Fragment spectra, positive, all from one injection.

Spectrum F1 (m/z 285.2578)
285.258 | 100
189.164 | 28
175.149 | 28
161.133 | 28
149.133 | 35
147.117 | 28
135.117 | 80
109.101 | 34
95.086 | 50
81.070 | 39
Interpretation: Composition C21H33+; not identified further. Likely class: Steroids and steroid derivatives. RT 4.9 min.
Peaks:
  m/z 81.070 C6H9+
  m/z 95.086 C7H11+
  m/z 109.101 C8H13+
  m/z 135.117 C10H15+
  m/z 147.117 C11H15+
  m/z 149.133 C11H17+
  m/z 161.133 C12H17+
  m/z 175.149 C13H19+
  m/z 189.164 C14H21+ loss of C7H12
  m/z 285.258 C21H33+ precursor

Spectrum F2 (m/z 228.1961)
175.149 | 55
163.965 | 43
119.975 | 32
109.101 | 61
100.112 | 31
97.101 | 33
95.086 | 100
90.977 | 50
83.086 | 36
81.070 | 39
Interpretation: Composition C13H26NO2+; not identified further. RT 6.3 min.
Peaks:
  m/z 81.070 C6H9+
  m/z 83.086 C6H11+
  m/z 95.086 C7H11+
  m/z 97.101 C7H13+
  m/z 100.112 C6H14N+
  m/z 109.101 C8H13+
  m/z 175.149 C13H19+ loss of 2 H2O + NH3

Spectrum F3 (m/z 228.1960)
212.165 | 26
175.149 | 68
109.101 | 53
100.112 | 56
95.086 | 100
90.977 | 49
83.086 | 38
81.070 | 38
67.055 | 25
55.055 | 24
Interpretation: Composition C13H26NO2+; not identified further. RT 5.3 min.
Peaks:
  m/z 55.055 C4H7+
  m/z 67.055 C5H7+
  m/z 81.070 C6H9+
  m/z 83.086 C6H11+
  m/z 95.086 C7H11+
  m/z 100.112 C6H14N+
  m/z 109.101 C8H13+
  m/z 175.149 C13H19+ loss of 2 H2O + NH3
  m/z 212.165 C12H22NO2+ loss of CH4

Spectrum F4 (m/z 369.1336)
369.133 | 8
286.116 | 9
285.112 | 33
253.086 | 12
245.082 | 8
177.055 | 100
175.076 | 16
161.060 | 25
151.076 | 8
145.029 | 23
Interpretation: [M+H]+, C21H20O6, COc1cc(C=CC(=O)CC(=O)C=Cc2ccc(O)c(OC)c2)ccc1O, curcumin [level 2] The spectrum does not separate it from COc1cc(C=CC(=O)C=C(O)C=Cc2ccc(O)c(OC)c2)ccc1O. RT 4.8 min.
Peaks:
  m/z 145.029 C9H5O2+
  m/z 151.076 C9H11O2+
  m/z 161.060 C10H9O2+
  m/z 175.076 C11H11O2+
  m/z 177.055 C10H9O3+
  m/z 245.082 C14H13O4+
  m/z 253.086 C16H13O3+
  m/z 285.112 C17H17O4+ loss of C4H4O2
  m/z 369.133 C21H21O6+ precursor

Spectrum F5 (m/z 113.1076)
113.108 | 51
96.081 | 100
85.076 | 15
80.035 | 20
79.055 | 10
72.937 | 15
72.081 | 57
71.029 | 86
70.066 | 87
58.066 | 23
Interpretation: Composition C6H13N2+; not identified further. RT 4.5 min.
Peaks:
  m/z 58.066 C3H8N+ loss of C3H5N
  m/z 70.066 C4H8N+ loss of C2H5N
  m/z 72.081 C4H10N+ loss of C2H3N
  m/z 85.076 C4H9N2+ loss of C2H4
  m/z 96.081 C6H10N+ loss of NH3
  m/z 113.108 C6H13N2+ precursor

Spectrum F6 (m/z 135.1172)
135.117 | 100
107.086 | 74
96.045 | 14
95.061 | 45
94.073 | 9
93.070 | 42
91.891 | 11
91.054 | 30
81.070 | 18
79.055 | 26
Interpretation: Composition C10H15+; not identified further. RT 5.3 min.
Peaks:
  m/z 79.055 C6H7+ loss of C4H8
  m/z 81.070 C6H9+ loss of C4H6
  m/z 91.054 C7H7+ loss of C3H8
  m/z 93.070 C7H9+ loss of C3H6
  m/z 107.086 C8H11+ loss of C2H4
  m/z 135.117 C10H15+ precursor

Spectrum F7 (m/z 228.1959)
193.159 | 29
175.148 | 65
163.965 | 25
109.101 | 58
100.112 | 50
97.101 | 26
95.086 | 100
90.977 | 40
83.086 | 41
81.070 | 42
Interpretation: Composition C13H26NO2+; not identified further. RT 5.5 min.
Peaks:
  m/z 81.070 C6H9+
  m/z 83.086 C6H11+
  m/z 95.086 C7H11+
  m/z 97.101 C7H13+
  m/z 100.112 C6H14N+
  m/z 109.101 C8H13+
  m/z 175.148 C13H19+ loss of 2 H2O + NH3
  m/z 193.159 C13H21O+ loss of H2O + NH3

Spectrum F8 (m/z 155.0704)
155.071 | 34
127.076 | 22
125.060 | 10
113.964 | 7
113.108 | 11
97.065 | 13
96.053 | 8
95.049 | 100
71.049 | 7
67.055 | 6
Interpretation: Composition C8H11O3+; not identified further. RT 4.7 min.
Peaks:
  m/z 67.055 C5H7+ loss of C3H4O3
  m/z 71.049 C4H7O+ loss of C4H4O2
  m/z 95.049 C6H7O+ loss of C2H4O2
  m/z 97.065 C6H9O+ loss of C2H2O2
  m/z 125.060 C7H9O2+ loss of CH2O
  m/z 127.076 C7H11O2+ loss of CO
  m/z 155.071 C8H11O3+ precursor

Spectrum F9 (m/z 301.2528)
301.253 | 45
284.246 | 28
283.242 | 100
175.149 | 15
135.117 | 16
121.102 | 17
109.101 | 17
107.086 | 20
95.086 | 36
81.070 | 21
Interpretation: Composition C21H33O+; not identified further. RT 5.2 min.
Peaks:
  m/z 81.070 C6H9+
  m/z 95.086 C7H11+
  m/z 107.086 C8H11+
  m/z 109.101 C8H13+
  m/z 121.102 C9H13+
  m/z 135.117 C10H15+
  m/z 175.149 C13H19+
  m/z 283.242 C21H31+ loss of H2O
  m/z 301.253 C21H33O+ precursor

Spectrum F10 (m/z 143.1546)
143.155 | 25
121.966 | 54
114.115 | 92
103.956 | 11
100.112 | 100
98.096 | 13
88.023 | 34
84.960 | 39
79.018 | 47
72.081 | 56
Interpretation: Composition C8H19N2+; not identified further. RT 4.8 min.
Peaks:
  m/z 72.081 C4H10N+ loss of C4H9N
  m/z 98.096 C6H12N+ loss of C2H7N
  m/z 100.112 C6H14N+ loss of C2H5N
  m/z 143.155 C8H19N2+ precursor

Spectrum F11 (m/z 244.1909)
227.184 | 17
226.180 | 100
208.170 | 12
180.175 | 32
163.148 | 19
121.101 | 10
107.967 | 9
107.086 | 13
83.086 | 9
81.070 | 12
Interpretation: Likely formula C13H25NO3 ([M+H]+, ion C13H26NO3+). RT 4.5 min.
Peaks:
  m/z 81.070 C6H9+
  m/z 83.086 C6H11+
  m/z 107.086 C8H11+
  m/z 121.101 C9H13+
  m/z 163.148 C12H19+ loss of CH7NO3
  m/z 180.175 C12H22N+ loss of CH2O2 + H2O
  m/z 208.170 C13H22NO+ loss of 2 H2O
  m/z 226.180 C13H24NO2+ loss of H2O
Possible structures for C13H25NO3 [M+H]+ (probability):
  13-amino-13-oxotridecanoic acid, NC(=O)CCCCCCCCCCCC(=O)O (in silico): 0.21
  none of these: 0.79

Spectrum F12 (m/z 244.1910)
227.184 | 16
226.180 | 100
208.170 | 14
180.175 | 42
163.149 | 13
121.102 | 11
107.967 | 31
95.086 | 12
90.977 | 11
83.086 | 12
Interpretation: Likely formula C13H25NO3 ([M+H]+, ion C13H26NO3+). Likely class: Fatty Acyls. RT 6.1 min.
Peaks:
  m/z 83.086 C6H11+
  m/z 95.086 C7H11+
  m/z 121.102 C9H13+
  m/z 163.149 C12H19+ loss of CH7NO3
  m/z 180.175 C12H22N+ loss of CH2O2 + H2O
  m/z 208.170 C13H22NO+ loss of 2 H2O
  m/z 226.180 C13H24NO2+ loss of H2O
Possible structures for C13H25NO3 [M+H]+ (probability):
  13-amino-13-oxotridecanoic acid, NC(=O)CCCCCCCCCCCC(=O)O (in silico): 0.13
  N-Undecanoylglycine, CCCCCCCCCCC(=O)NCC(=O)O: 0.05
  none of these: 0.82

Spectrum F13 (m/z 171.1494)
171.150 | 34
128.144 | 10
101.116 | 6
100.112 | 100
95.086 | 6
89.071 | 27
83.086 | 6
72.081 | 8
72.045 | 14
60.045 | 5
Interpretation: Likely formula C9H18N2O ([M+H]+, ion C9H19N2O+). RT 6.3 min.
Peaks:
  m/z 60.045 C2H6NO+
  m/z 72.045 C3H6NO+ loss of C6H13N
  m/z 72.081 C4H10N+ loss of C5H9NO
  m/z 83.086 C6H11+ loss of C3H8N2O
  m/z 89.071 C3H9N2O+ loss of C6H10
  m/z 95.086 C7H11+ loss of C2H8N2O
  m/z 100.112 C6H14N+ loss of C3H5NO
  m/z 128.144 C8H18N+ loss of HNCO
  m/z 171.150 C9H19N2O+ precursor
Possible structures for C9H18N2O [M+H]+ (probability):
  3-amino-N-cyclohexylpropanamide, NCCC(=O)NC1CCCCC1: 0.04
  1-Cyclohexyl-3-ethylurea, CCNC(=O)NC1CCCCC1: 0.04
  2-amino-N-cyclohexylpropanamide, CC(N)C(=O)NC1CCCCC1: 0.03
  none of these: 0.89

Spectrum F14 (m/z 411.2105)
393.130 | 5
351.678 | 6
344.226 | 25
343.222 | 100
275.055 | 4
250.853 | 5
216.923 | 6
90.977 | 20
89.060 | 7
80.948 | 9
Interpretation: No annotation. RT 5.6 min.

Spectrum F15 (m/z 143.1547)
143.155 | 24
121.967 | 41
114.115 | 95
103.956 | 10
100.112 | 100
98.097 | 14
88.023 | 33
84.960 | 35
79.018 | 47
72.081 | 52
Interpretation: Composition C8H19N2+; not identified further. RT 4.6 min.
Peaks:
  m/z 72.081 C4H10N+ loss of C4H9N
  m/z 98.097 C6H12N+ loss of C2H7N
  m/z 100.112 C6H14N+ loss of C2H5N
  m/z 143.155 C8H19N2+ precursor

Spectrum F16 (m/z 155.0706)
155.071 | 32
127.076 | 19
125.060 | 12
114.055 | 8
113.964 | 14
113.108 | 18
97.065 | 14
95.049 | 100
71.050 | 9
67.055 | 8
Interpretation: Composition C8H11O3+; not identified further. RT 4.3 min.
Peaks:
  m/z 67.055 C5H7+ loss of C3H4O3
  m/z 71.050 C4H7O+ loss of C4H4O2
  m/z 95.049 C6H7O+ loss of C2H4O2
  m/z 97.065 C6H9O+ loss of C2H2O2
  m/z 125.060 C7H9O2+ loss of CH2O
  m/z 127.076 C7H11O2+ loss of CO
  m/z 155.071 C8H11O3+ precursor

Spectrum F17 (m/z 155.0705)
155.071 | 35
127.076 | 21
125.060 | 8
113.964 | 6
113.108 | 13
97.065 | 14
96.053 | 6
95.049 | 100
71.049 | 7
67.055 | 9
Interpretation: Composition C8H11O3+; not identified further. RT 5.1 min.
Peaks:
  m/z 67.055 C5H7+ loss of C3H4O3
  m/z 71.049 C4H7O+ loss of C4H4O2
  m/z 95.049 C6H7O+ loss of C2H4O2
  m/z 97.065 C6H9O+ loss of C2H2O2
  m/z 125.060 C7H9O2+ loss of CH2O
  m/z 127.076 C7H11O2+ loss of CO
  m/z 155.071 C8H11O3+ precursor

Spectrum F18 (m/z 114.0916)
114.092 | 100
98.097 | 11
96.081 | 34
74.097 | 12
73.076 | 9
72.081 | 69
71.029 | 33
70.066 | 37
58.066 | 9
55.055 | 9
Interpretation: Composition C6H12NO+; not identified further. RT 6.3 min.
Peaks:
  m/z 55.055 C4H7+ loss of C2H5NO
  m/z 58.066 C3H8N+ loss of C3H4O
  m/z 70.066 C4H8N+ loss of C2H4O
  m/z 72.081 C4H10N+ loss of C2H2O
  m/z 96.081 C6H10N+ loss of H2O
  m/z 114.092 C6H12NO+ precursor

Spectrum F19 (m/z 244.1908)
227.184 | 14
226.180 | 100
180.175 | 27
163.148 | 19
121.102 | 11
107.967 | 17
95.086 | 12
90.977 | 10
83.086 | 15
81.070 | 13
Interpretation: Likely formula C13H25NO3 ([M+H]+, ion C13H26NO3+). RT 5.1 min.
Peaks:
  m/z 81.070 C6H9+
  m/z 83.086 C6H11+
  m/z 95.086 C7H11+
  m/z 121.102 C9H13+
  m/z 163.148 C12H19+ loss of CH7NO3
  m/z 180.175 C12H22N+ loss of CH2O2 + H2O
  m/z 226.180 C13H24NO2+ loss of H2O
Possible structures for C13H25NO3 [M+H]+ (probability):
  13-amino-13-oxotridecanoic acid, NC(=O)CCCCCCCCCCCC(=O)O (in silico): 0.21
  none of these: 0.79

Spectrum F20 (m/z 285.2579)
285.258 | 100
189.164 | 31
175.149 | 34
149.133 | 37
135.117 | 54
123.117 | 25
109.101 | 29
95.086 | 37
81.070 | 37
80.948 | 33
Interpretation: Composition C21H33+; not identified further. RT 5.3 min.
Peaks:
  m/z 81.070 C6H9+
  m/z 95.086 C7H11+
  m/z 109.101 C8H13+
  m/z 123.117 C9H15+
  m/z 135.117 C10H15+
  m/z 149.133 C11H17+
  m/z 175.149 C13H19+
  m/z 189.164 C14H21+ loss of C7H12
  m/z 285.258 C21H33+ precursor
Possible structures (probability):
  pregnanediol, CC(O)C1CCC2C3CCC4CC(O)CCC4(C)C3CCC12C as [M+H-2H2O]+: 0.30
  C=C1CCC(=CC=C2CCCC3(C)C(C)CCC23)CC1C as [M+H]+: 0.06
  bolasterone m, CC1CC2CC(O)CCC2(C)C2CCC3(C)C(CCC3(C)O)C12 as [M+H-2H2O]+: 0.03
  none of these: 0.61

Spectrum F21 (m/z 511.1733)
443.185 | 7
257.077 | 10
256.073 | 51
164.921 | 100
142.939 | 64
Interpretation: No confident match or formula. RT 4.4 min.

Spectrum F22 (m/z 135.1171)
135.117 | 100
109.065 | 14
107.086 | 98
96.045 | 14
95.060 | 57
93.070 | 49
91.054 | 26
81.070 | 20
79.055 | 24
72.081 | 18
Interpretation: Composition C10H15+; not identified further. RT 5.2 min.
Peaks:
  m/z 79.055 C6H7+ loss of C4H8
  m/z 81.070 C6H9+ loss of C4H6
  m/z 91.054 C7H7+ loss of C3H8
  m/z 93.070 C7H9+ loss of C3H6
  m/z 107.086 C8H11+ loss of C2H4
  m/z 135.117 C10H15+ precursor

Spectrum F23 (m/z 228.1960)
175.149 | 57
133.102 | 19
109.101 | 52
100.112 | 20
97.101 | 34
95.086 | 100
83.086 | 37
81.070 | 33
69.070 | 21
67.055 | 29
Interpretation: Composition C13H26NO2+; not identified further. RT 5.9 min.
Peaks:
  m/z 67.055 C5H7+
  m/z 69.070 C5H9+
  m/z 81.070 C6H9+
  m/z 83.086 C6H11+
  m/z 95.086 C7H11+
  m/z 97.101 C7H13+
  m/z 100.112 C6H14N+
  m/z 109.101 C8H13+
  m/z 133.102 C10H13+ loss of C3H13NO2
  m/z 175.149 C13H19+ loss of 2 H2O + NH3

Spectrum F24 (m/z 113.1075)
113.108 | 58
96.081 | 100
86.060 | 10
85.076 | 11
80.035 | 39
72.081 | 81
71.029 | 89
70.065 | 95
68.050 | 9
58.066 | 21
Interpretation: Composition C6H13N2+; not identified further. RT 5.1 min.
Peaks:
  m/z 58.066 C3H8N+ loss of C3H5N
  m/z 68.050 C4H6N+ loss of C2H7N
  m/z 70.065 C4H8N+ loss of C2H5N
  m/z 72.081 C4H10N+ loss of C2H3N
  m/z 85.076 C4H9N2+ loss of C2H4
  m/z 96.081 C6H10N+ loss of NH3
  m/z 113.108 C6H13N2+ precursor

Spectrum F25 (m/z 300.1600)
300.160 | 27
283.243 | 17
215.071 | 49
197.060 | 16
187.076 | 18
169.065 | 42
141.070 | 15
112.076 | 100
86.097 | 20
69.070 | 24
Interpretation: Likely formula C18H21NO3 ([M+H]+, ion C18H22NO3+). RT 4.2 min.
Peaks:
  m/z 69.070 C5H9+
  m/z 86.097 C5H12N+
  m/z 112.076 C6H10NO+
  m/z 141.070 C11H9+
  m/z 169.065 C12H9O+
  m/z 187.076 C12H11O2+
  m/z 197.060 C13H9O2+
  m/z 215.071 C13H11O3+ loss of C5H11N
  m/z 300.160 C18H22NO3+ precursor
Possible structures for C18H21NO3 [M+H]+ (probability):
  O=C(C=CC=CC=Cc1ccc(O)c(O)c1)N1CCCCC1: 0.45
  O=C(CC=CC=Cc1ccc2c(c1)OCO2)N1CCCCC1: 0.09
  none of these: 0.46

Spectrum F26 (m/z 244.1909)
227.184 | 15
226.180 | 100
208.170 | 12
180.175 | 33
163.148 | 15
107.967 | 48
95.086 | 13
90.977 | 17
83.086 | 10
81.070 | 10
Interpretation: Likely formula C13H25NO3 ([M+H]+, ion C13H26NO3+). Likely class: Fatty Acyls. RT 5.5 min.
Peaks:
  m/z 81.070 C6H9+
  m/z 83.086 C6H11+
  m/z 95.086 C7H11+
  m/z 163.148 C12H19+ loss of CH7NO3
  m/z 180.175 C12H22N+ loss of CH2O2 + H2O
  m/z 208.170 C13H22NO+ loss of 2 H2O
  m/z 226.180 C13H24NO2+ loss of H2O
Possible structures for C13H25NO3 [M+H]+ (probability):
  13-amino-13-oxotridecanoic acid, NC(=O)CCCCCCCCCCCC(=O)O (in silico): 0.13
  N-Undecanoylglycine, CCCCCCCCCCC(=O)NCC(=O)O: 0.05
  none of these: 0.82

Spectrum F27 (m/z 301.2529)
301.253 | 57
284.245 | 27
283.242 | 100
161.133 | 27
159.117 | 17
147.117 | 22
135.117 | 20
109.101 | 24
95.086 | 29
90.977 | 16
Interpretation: Composition C21H33O+; not identified further. Likely class: Steroids and steroid derivatives. RT 5.6 min.
Peaks:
  m/z 95.086 C7H11+
  m/z 109.101 C8H13+
  m/z 135.117 C10H15+
  m/z 147.117 C11H15+
  m/z 159.117 C12H15+
  m/z 161.133 C12H17+
  m/z 283.242 C21H31+ loss of H2O
  m/z 301.253 C21H33O+ precursor

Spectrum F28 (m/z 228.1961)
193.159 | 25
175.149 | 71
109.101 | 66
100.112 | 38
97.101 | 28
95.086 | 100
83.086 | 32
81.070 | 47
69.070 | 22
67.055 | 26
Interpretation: Composition C13H26NO2+; not identified further. RT 4.4 min.
Peaks:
  m/z 67.055 C5H7+
  m/z 69.070 C5H9+
  m/z 81.070 C6H9+
  m/z 83.086 C6H11+
  m/z 95.086 C7H11+
  m/z 97.101 C7H13+
  m/z 100.112 C6H14N+
  m/z 109.101 C8H13+
  m/z 175.149 C13H19+ loss of 2 H2O + NH3
  m/z 193.159 C13H21O+ loss of H2O + NH3

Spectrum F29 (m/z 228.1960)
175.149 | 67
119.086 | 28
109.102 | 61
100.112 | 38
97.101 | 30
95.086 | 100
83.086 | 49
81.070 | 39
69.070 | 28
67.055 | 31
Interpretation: Composition C13H26NO2+; not identified further. RT 5.7 min.
Peaks:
  m/z 67.055 C5H7+
  m/z 69.070 C5H9+
  m/z 81.070 C6H9+
  m/z 83.086 C6H11+
  m/z 95.086 C7H11+
  m/z 97.101 C7H13+
  m/z 100.112 C6H14N+
  m/z 109.102 C8H13+
  m/z 119.086 C9H11+
  m/z 175.149 C13H19+ loss of 2 H2O + NH3

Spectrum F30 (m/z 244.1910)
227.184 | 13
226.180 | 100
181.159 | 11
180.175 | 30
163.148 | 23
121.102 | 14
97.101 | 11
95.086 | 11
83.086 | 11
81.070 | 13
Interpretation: Likely formula C13H25NO3 ([M+H]+, ion C13H26NO3+). RT 4.3 min.
Peaks:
  m/z 81.070 C6H9+
  m/z 83.086 C6H11+
  m/z 95.086 C7H11+
  m/z 97.101 C7H13+
  m/z 121.102 C9H13+
  m/z 163.148 C12H19+ loss of CH7NO3
  m/z 180.175 C12H22N+ loss of CH2O2 + H2O
  m/z 181.159 C12H21O+ loss of CH5NO2
  m/z 226.180 C13H24NO2+ loss of H2O
Possible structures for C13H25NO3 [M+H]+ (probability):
  13-amino-13-oxotridecanoic acid, NC(=O)CCCCCCCCCCCC(=O)O (in silico): 0.21
  none of these: 0.79

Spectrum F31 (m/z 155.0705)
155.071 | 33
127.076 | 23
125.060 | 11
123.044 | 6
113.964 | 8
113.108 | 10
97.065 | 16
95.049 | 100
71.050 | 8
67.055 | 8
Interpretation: Composition C8H11O3+; not identified further. RT 4.9 min.
Peaks:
  m/z 67.055 C5H7+ loss of C3H4O3
  m/z 71.050 C4H7O+ loss of C4H4O2
  m/z 95.049 C6H7O+ loss of C2H4O2
  m/z 97.065 C6H9O+ loss of C2H2O2
  m/z 123.044 C7H7O2+ loss of CH4O
  m/z 125.060 C7H9O2+ loss of CH2O
  m/z 127.076 C7H11O2+ loss of CO
  m/z 155.071 C8H11O3+ precursor

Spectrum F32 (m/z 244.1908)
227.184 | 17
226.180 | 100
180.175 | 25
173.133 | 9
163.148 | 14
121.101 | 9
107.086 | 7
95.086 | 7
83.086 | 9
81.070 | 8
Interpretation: Likely formula C13H25NO3 ([M+H]+, ion C13H26NO3+). RT 5.9 min.
Peaks:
  m/z 81.070 C6H9+
  m/z 83.086 C6H11+
  m/z 95.086 C7H11+
  m/z 107.086 C8H11+
  m/z 121.101 C9H13+
  m/z 163.148 C12H19+ loss of CH7NO3
  m/z 173.133 C13H17+ loss of H9NO3
  m/z 180.175 C12H22N+ loss of CH2O2 + H2O
  m/z 226.180 C13H24NO2+ loss of H2O
Possible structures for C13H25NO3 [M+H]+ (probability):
  13-amino-13-oxotridecanoic acid, NC(=O)CCCCCCCCCCCC(=O)O (in silico): 0.21
  none of these: 0.79

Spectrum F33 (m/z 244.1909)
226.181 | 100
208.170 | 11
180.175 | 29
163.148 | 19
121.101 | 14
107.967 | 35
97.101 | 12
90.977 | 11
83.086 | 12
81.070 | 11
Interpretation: Likely formula C13H25NO3 ([M+H]+, ion C13H26NO3+). RT 5.3 min.
Peaks:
  m/z 81.070 C6H9+
  m/z 83.086 C6H11+
  m/z 97.101 C7H13+
  m/z 121.101 C9H13+
  m/z 163.148 C12H19+ loss of CH7NO3
  m/z 180.175 C12H22N+ loss of CH2O2 + H2O
  m/z 208.170 C13H22NO+ loss of 2 H2O
  m/z 226.181 C13H24NO2+ loss of H2O
Possible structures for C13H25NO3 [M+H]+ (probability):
  13-amino-13-oxotridecanoic acid, NC(=O)CCCCCCCCCCCC(=O)O (in silico): 0.21
  none of these: 0.79

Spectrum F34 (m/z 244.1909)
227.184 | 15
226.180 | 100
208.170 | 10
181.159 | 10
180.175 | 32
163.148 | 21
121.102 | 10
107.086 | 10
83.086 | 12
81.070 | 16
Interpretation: Likely formula C13H25NO3 ([M+H]+, ion C13H26NO3+). RT 5.7 min.
Peaks:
  m/z 81.070 C6H9+
  m/z 83.086 C6H11+
  m/z 107.086 C8H11+
  m/z 121.102 C9H13+
  m/z 163.148 C12H19+ loss of CH7NO3
  m/z 180.175 C12H22N+ loss of CH2O2 + H2O
  m/z 181.159 C12H21O+ loss of CH5NO2
  m/z 208.170 C13H22NO+ loss of 2 H2O
  m/z 226.180 C13H24NO2+ loss of H2O
Possible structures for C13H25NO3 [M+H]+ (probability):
  13-amino-13-oxotridecanoic acid, NC(=O)CCCCCCCCCCCC(=O)O (in silico): 0.21
  none of these: 0.79

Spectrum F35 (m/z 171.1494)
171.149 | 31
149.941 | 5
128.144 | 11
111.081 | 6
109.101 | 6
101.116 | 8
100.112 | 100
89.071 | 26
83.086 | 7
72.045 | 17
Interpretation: Likely formula C9H18N2O ([M+H]+, ion C9H19N2O+). RT 6.1 min.
Peaks:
  m/z 72.045 C3H6NO+ loss of C6H13N
  m/z 83.086 C6H11+ loss of C3H8N2O
  m/z 89.071 C3H9N2O+ loss of C6H10
  m/z 100.112 C6H14N+ loss of C3H5NO
  m/z 109.101 C8H13+ loss of CH6N2O
  m/z 111.081 C7H11O+ loss of C2H8N2
  m/z 128.144 C8H18N+ loss of HNCO
  m/z 171.149 C9H19N2O+ precursor
Possible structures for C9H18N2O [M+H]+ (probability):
  3-amino-N-cyclohexylpropanamide, NCCC(=O)NC1CCCCC1: 0.04
  1-Cyclohexyl-3-ethylurea, CCNC(=O)NC1CCCCC1: 0.04
  2-amino-N-cyclohexylpropanamide, CC(N)C(=O)NC1CCCCC1: 0.03
  none of these: 0.89

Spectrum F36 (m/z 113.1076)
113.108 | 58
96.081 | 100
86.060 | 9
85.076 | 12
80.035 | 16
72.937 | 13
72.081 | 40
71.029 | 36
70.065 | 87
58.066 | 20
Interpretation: Composition C6H13N2+; not identified further. RT 4.2 min.
Peaks:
  m/z 58.066 C3H8N+ loss of C3H5N
  m/z 70.065 C4H8N+ loss of C2H5N
  m/z 72.081 C4H10N+ loss of C2H3N
  m/z 85.076 C4H9N2+ loss of C2H4
  m/z 96.081 C6H10N+ loss of NH3
  m/z 113.108 C6H13N2+ precursor

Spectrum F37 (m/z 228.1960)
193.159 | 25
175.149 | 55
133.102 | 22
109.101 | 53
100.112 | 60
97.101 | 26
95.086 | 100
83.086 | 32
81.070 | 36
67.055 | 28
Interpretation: Composition C13H26NO2+; not identified further. RT 4.6 min.
Peaks:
  m/z 67.055 C5H7+
  m/z 81.070 C6H9+
  m/z 83.086 C6H11+
  m/z 95.086 C7H11+
  m/z 97.101 C7H13+
  m/z 100.112 C6H14N+
  m/z 109.101 C8H13+
  m/z 133.102 C10H13+ loss of C3H13NO2
  m/z 175.149 C13H19+ loss of 2 H2O + NH3
  m/z 193.159 C13H21O+ loss of H2O + NH3

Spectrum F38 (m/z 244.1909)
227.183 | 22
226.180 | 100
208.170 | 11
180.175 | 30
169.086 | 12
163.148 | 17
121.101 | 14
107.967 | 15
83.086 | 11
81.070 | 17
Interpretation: Likely formula C13H25NO3 ([M+H]+, ion C13H26NO3+). Likely class: Fatty Acyls. RT 4.7 min.
Peaks:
  m/z 81.070 C6H9+
  m/z 83.086 C6H11+
  m/z 121.101 C9H13+
  m/z 163.148 C12H19+ loss of CH7NO3
  m/z 180.175 C12H22N+ loss of CH2O2 + H2O
  m/z 208.170 C13H22NO+ loss of 2 H2O
  m/z 226.180 C13H24NO2+ loss of H2O
Possible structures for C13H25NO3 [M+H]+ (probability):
  13-amino-13-oxotridecanoic acid, NC(=O)CCCCCCCCCCCC(=O)O (in silico): 0.21
  none of these: 0.79

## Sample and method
Organism or sample type: Homo sapiens
MS platform: Q Exactive
Preparation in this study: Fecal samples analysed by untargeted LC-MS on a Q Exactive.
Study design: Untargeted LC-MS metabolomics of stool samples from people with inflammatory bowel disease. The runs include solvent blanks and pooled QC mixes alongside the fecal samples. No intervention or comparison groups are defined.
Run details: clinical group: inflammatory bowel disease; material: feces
Study: IBD Stool Samples Metabolomics
